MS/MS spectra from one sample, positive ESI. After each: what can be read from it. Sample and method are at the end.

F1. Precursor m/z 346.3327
**Large, > 10 %** 310.3100 [C20H40NO+ (loss of 2 H2O)] 328.3219 [C20H42NO2+ (loss of H2O)] 346.3329 [C20H44NO3+ precursor]
**Small, ≤ 10 %** 83.0863 [C6H11+] 90.9126 94.9826 121.1016 [C9H13+] 163.8932 292.3004 [C20H38N+ (loss of 3 H2O)] 296.8413 298.3123 306.1644
ID: Likely formula C20H43NO3 ([M+H]+, ion C20H44NO3+). It comes off at 314 s.

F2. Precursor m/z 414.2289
**Large, > 10 %** 111.0442 [C6H7O2+] 119.0857 [C9H11+] 135.0806 [C9H11O+]
**Small, ≤ 10 %** 83.0493 [C5H7O+] 107.0857 [C8H11+] 263.1280 [C15H19O4+]
ID: Likely formula C24H28O5 ([M+NH4]+, ion C24H32NO5+). It comes off at 315 s.

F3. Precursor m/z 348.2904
**Large, > 10 %** 95.0492 [C6H7O+] 179.1433 [C12H19O+] 212.1642 [C12H22NO2+] 331.2634 [C22H35O2+ (loss of NH3)] 348.2891 [C22H38NO2+ precursor]
**Small, ≤ 10 %** 78.9910 89.8804 91.0541 [C7H7+] 95.0856 [C7H11+] 107.0856 [C8H11+] 121.1013 [C9H13+] 129.1430 205.1585 [C14H21O+] 209.7806 322.3151
ID: The ion is C22H38NO2+. It comes off at 318 s.

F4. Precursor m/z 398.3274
**Large, > 10 %** 119.0856 [C9H11+] 120.0886 165.1276 [C11H17O+] 209.1912 [C14H25O+] 289.2523 [C20H33O+] 317.2476 [C21H33O2+ (loss of C2H11NO2)] 335.2584 [C21H35O3+ (loss of C2H9NO)]
**Small, ≤ 10 %** 95.0858 [C7H11+] 380.3178 [C23H42NO3+ (loss of H2O)]
ID: The ion is C23H44NO4+. It comes off at 319 s.

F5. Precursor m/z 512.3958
**Large, > 10 %** 102.0915 [C5H12NO+] 123.1169 [C9H15+] 255.2321 [C16H31O2+] 312.2898 [C19H38NO2+] 512.3937 [C29H54NO6+ precursor]
**Small, ≤ 10 %** 81.0700 [C6H9+] 89.0600
ID: Best ion formula, uncertain: C29H54NO6+. It comes off at 320 s.

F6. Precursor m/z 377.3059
**Large, > 10 %** 79.0545 [C6H7+] 81.0701 [C6H9+] 83.0858 [C6H11+] 85.1015 [C6H13+] 91.0542 [C7H7+] 93.0701 [C7H9+] 95.0857 [C7H11+] 97.1014 [C7H13+] 99.0805 [C6H11O+] 105.0702 [C8H9+] 107.0857 [C8H11+] 109.1013 [C8H13+] 119.0857 [C9H11+] 121.1013 [C9H13+] 123.0806 [C8H11O+] 123.1169 [C9H15+] 131.0857 [C10H11+] 133.1014 [C10H13+] 135.1170 [C10H15+] 137.0962 [C9H13O+] 145.1014 [C11H13+] 147.0806 [C10H11O+] 147.1176 [C11H15+] 149.1326 [C11H17+] 159.1170 [C12H15+] 161.1322 [C12H17+] 163.1482 [C12H19+] 171.1170 [C13H15+] 175.1483 [C13H19+] 185.1324 [C14H17+] 187.1482 [C14H19+] 201.1123 201.1645 [C15H21+] 341.2859 359.2951 [C24H39O2+ (loss of H2O)] 377.3045 [C24H41O3+ precursor]
ID: The ion is C24H41O3+. It comes off at 321 s.

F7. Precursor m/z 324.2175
**Large, > 10 %** 81.0700 [C6H9+] 95.0857 [C7H11+] 97.1012 [C7H13+] 109.1012 [C8H13+] 113.0961 [C7H13O+] 123.1173 [C9H15+] 149.0235 [C8H5O3+] 307.2632
**Small, ≤ 10 %** 83.0858 [C6H11+] 85.1015 [C6H13+] 137.1327 [C10H17+] 282.3158 289.2534
ID: Likely formula C18H26O4 ([M+NH4]+, ion C18H30NO4+). It comes off at 321 s.

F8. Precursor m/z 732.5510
**Large, > 10 %** 89.0599 133.0861 177.1124 184.0736 [C5H15NO4P+]
**Small, ≤ 10 %** 86.0966 [C5H12N+] 87.0443 [C4H7O2+] 124.9999 [C2H6O4P+] 547.3339
ID: PC 32:1, C40H78NO8P, [M+H]+; phosphatidylcholine by its class-specific fragments. Sum composition; the individual chains are not resolved. It comes off at 322 s.

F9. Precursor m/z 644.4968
**Large, > 10 %** 85.1013 [C6H13+] 89.0599 [C4H9O2+] 133.0860 [C6H13O3+] 177.1122 [C8H17O4+]
**Small, ≤ 10 %** 117.0909 [C6H13O2+] 257.2486 [C16H33O2+] 627.4700 [C32H67O11+ (loss of NH3)]
ID: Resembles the [M+NH4]+ spectrum of Polidocanol (CCCCCCCCCCCCOCCOCCOCCOCCOCCOCCOCCOCCOCCO, m/z 600.4681); the precursor differs by +C2H4O. (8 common, 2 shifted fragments) Ion C32H70NO11+, neutral C32H66O11. The formula is firmer than the structure. It comes off at 325 s.

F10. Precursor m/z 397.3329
**Large, > 10 %** 81.0702 [C6H9+] 83.0859 [C6H11+] 93.0700 [C7H9+] 95.0857 [C7H11+] 97.1015 [C7H13+] 109.1013 [C8H13+] 119.0856 [C9H11+] 121.1012 [C9H13+] 137.0960 [C9H13O+] 149.1332 [C11H17+] 223.2062 [C15H27O+] 325.2893 [C24H37+ (loss of H8O4)] 361.3117 [C24H41O2+ (loss of 2 H2O)] 379.3206 [C24H43O3+ (loss of H2O)]
**Small, ≤ 10 %** 79.0543 [C6H7+] 91.0542 [C7H7+] 105.0698 [C8H9+] 107.0853 [C8H11+] 123.0800 [C8H11O+] 123.1171 [C9H15+] 131.0854 [C10H11+] 133.1012 [C10H13+] 135.1170 [C10H15+] 343.3000 [C24H39O+ (loss of 3 H2O)]
ID: The ion is C24H45O4+. Class: Fatty Acyls. It comes off at 326 s.

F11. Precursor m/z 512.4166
**Large, > 10 %** 89.0599 [C4H9O2+] 133.0861 [C6H13O3+] 177.1122 [C8H17O4+] 327.2008 [C14H31O8+] 368.3535 [C23H46NO2+]
**Small, ≤ 10 %** 85.1012 [C6H13+] 161.9404 177.0554 222.8287 447.2925 495.3915 [C26H55O8+ (loss of NH3)]
ID: Likely formula C26H54O8 ([M+NH4]+, ion C26H58NO8+). Class: Organooxygen compounds. It comes off at 326 s.
Structure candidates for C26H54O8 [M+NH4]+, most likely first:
  Dodecylheptaglycol, CCCCCCCCCCCCOCCOCCOCCOCCOCCOCCOCCO: 0.30
  CCCCCCCCCCC(C)OCCOCCOCCOCCOCCOCCOCCO (in silico): 0.05
  not listed: 0.65

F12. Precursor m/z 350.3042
**Large, > 10 %** 81.0701 [C6H9+] 93.0701 [C7H9+] 95.0856 [C7H11+] 107.0857 [C8H11+] 109.1014 [C8H13+] 121.1013 [C9H13+] 185.1539 [C11H21O2+] 333.2787 [C22H37O2+ (loss of NH3)] 350.3060 [C22H40NO2+ precursor]
**Small, ≤ 10 %** 79.0545 [C6H7+] 83.0857 [C6H11+] 85.1013 [C6H13+] 91.0543 [C7H7+] 97.1012 [C7H13+] 105.0699 [C8H9+] 119.0859 [C9H11+] 123.1170 [C9H15+] 131.1069 [C7H15O2+] 133.1015 [C10H13+] 135.1169 [C10H15+] 139.1118 [C9H15O+] 147.1170 [C11H15+] 149.1325 [C11H17+] 151.0968 159.1170 [C12H15+] 161.1329 [C12H17+] 175.1485 [C13H19+] 179.1434 [C12H19O+] 193.1590 [C13H21O+] 226.1807 [C13H24NO2+] 305.2849 [C21H37O+ (loss of CH3NO)] 315.2681 [C22H35O+ (loss of H2O + NH3)]
ID: The ion is C22H40NO2+. It comes off at 327 s.

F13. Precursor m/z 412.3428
**Large, > 10 %** 81.0703 [C6H9+] 83.0858 [C6H11+] 85.0649 [C5H9O+] 85.1014 [C6H13+] 95.0857 [C7H11+] 97.1014 [C7H13+] 99.0809 [C6H11O+] 105.0700 [C8H9+] 107.0857 [C8H11+] 109.1014 [C8H13+] 111.1168 [C8H15+] 113.0962 [C7H13O+] 119.0858 [C9H11+] 121.1012 [C9H13+] 123.0806 [C8H11O+] 123.1169 [C9H15+] 133.1012 [C10H13+] 135.1171 [C10H15+] 137.1326 [C10H17+] 193.1954 [C14H25+] 203.1802 [C15H23+] 221.1904 [C15H25O+] 239.2007 [C15H27O2+] 257.2113 [C15H29O3+] 341.2853 [C24H37O+ (loss of H9NO3)] 359.2953 [C24H39O2+ (loss of 2 H2O + NH3)] 377.3055 [C24H41O3+ (loss of H2O + NH3)] 395.3162 [C24H43O4+ (loss of NH3)]
**Small, ≤ 10 %** 79.0545 [C6H7+] 93.0700 [C7H9+] 131.0857 [C10H11+] 137.0965 [C9H13O+] 139.1116 [C9H15O+] 147.1172 [C11H15+] 211.2065 [C14H27O+] 293.2474 [C19H33O2+]
ID: The ion is C24H46NO4+. It comes off at 329 s.

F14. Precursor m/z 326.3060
**Large, > 10 %** 81.0702 [C6H9+] 83.0858 [C6H11+] 95.0857 [C7H11+] 97.1013 [C7H13+] 107.0855 [C8H11+] 109.1016 [C8H13+] 111.1169 [C8H15+] 119.0856 [C9H11+] 121.1013 [C9H13+] 123.1170 [C9H15+] 133.1013 [C10H13+] 135.1166 [C10H15+] 137.1326 [C10H17+] 147.1170 [C11H15+] 151.1118 [C10H15O+] 155.1433 [C10H19O+] 161.1324 [C12H17+] 165.1274 [C11H17O+] 175.1486 [C13H19+] 273.2574 [C20H33+ (loss of 2 H2O + NH3)] 291.2680 [C20H35O+ (loss of H2O + NH3)] 308.2947 [C20H38NO+ (loss of H2O)] 326.3062 [C20H40NO2+ precursor]
**Small, ≤ 10 %** 85.1016 [C6H13+] 93.0700 [C7H9+] 97.0651 [C6H9O+] 105.0704 [C8H9+] 114.0918 [C6H12NO+] 125.1328 [C9H17+] 128.1070 [C7H14NO+] 137.0964 [C9H13O+] 149.1326 [C11H17+] 177.1635 [C13H21+] 179.1436 [C12H19O+] 197.1172 217.1951
ID: The ion is C20H40NO2+. It comes off at 331 s.

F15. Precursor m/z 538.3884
**Large, > 10 %** 264.2695 [C18H34N+] 366.3735 [C24H48NO+] 397.3682 [C25H49O3+]
**Small, ≤ 10 %** 95.0856 [C7H11+] 97.1012 [C7H13+] 109.1015 [C8H13+] 155.0104 [C3H8O5P+] 341.3078
ID: Lipid: LPE 22:0 (C27H56NO7P, [M+H]+). It comes off at 332 s.

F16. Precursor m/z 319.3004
**Large, > 10 %** 81.0701 [C6H9+] 95.0855 [C7H11+] 109.1015 [C8H13+] 123.1168 [C9H15+] 301.2883 [C22H37+ (loss of H2O)] 319.3003 [C22H39O+ precursor]
**Small, ≤ 10 %** 83.0858 [C6H11+] 85.1017 [C6H13+] 93.0699 [C7H9+] 97.1016 [C7H13+] 107.0859 [C8H11+] 110.9051 111.1173 [C8H15+] 119.0862 [C9H11+] 121.1014 [C9H13+] 135.1168 [C10H15+] 151.1478 [C11H19+] 161.1334 [C12H17+] 281.0438
ID: The ion is C22H39O+. It comes off at 332 s.

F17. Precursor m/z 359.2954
**Large, > 10 %** 79.0545 [C6H7+] 81.0702 [C6H9+] 93.0700 [C7H9+] 95.0857 [C7H11+] 105.0701 [C8H9+] 107.0856 [C8H11+] 109.1013 [C8H13+] 119.0857 [C9H11+] 121.1013 [C9H13+] 123.1169 [C9H15+] 133.1014 [C10H13+] 135.1169 [C10H15+] 147.1170 [C11H15+] 149.1328 [C11H17+] 163.1484 [C12H19+] 359.2951 [C24H39O2+ precursor]
**Small, ≤ 10 %** 83.0857 [C6H11+] 91.0544 [C7H7+] 131.0858 [C10H11+] 135.0808 [C9H11O+] 137.1328 [C10H17+] 145.1011 [C11H13+] 161.1328 [C12H17+] 175.1481 [C13H19+] 177.1638 [C13H21+] 189.1637 [C14H21+] 191.1797 [C14H23+] 203.1796 [C15H23+] 205.1954 [C15H25+] 217.1952 [C16H25+] 219.2113 [C16H27+] 263.2009 [C17H27O2+ (loss of C7H12)] 275.2004 [C18H27O2+ (loss of C6H12)] 277.2163 [C18H29O2+ (loss of C6H10)] 289.2161 [C19H29O2+ (loss of C5H10)] 303.2330 [C20H31O2+ (loss of C4H8)]
ID: The ion is C24H39O2+. Class: Steroids and steroid derivatives. It comes off at 333 s.

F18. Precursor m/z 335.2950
**Large, > 10 %** 79.0546 [C6H7+] 81.0701 [C6H9+] 83.0858 [C6H11+] 93.0701 [C7H9+] 95.0857 [C7H11+] 97.1013 [C7H13+] 107.0857 [C8H11+] 109.1013 [C8H13+] 111.1169 [C8H15+] 121.1012 [C9H13+] 123.1170 [C9H15+] 133.1014 [C10H13+] 135.1169 [C10H15+] 137.1326 [C10H17+] 299.2729 [C22H35+ (loss of 2 H2O)] 317.2843 [C22H37O+ (loss of H2O)] 335.2946 [C22H39O2+ precursor]
**Small, ≤ 10 %** 91.0542 [C7H7+] 105.0698 [C8H9+] 119.0858 [C9H11+] 131.0858 [C10H11+] 137.0963 [C9H13O+] 145.1013 [C11H13+] 147.1169 [C11H15+] 149.1329 [C11H17+] 151.1117 [C10H15O+] 151.1485 [C11H19+] 161.1327 [C12H17+] 163.1484 [C12H19+] 165.1280 [C11H17O+] 173.1331 [C13H17+] 175.1477 [C13H19+] 179.1438 [C12H19O+] 187.1483 189.1631 [C14H21+] 203.1791 [C15H23+]
ID: The ion is C22H39O2+. It comes off at 334 s.

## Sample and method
Organism or sample type: Cucumis melo
MS platform: Q Exactive
Preparation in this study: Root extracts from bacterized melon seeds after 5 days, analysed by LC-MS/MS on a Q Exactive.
Treatment: uninoculated control
Time: 5 days
Setting: root position: mitad
Material: seed root
Dataset: Bacterized roots 3
Keywords: bacterial interactions
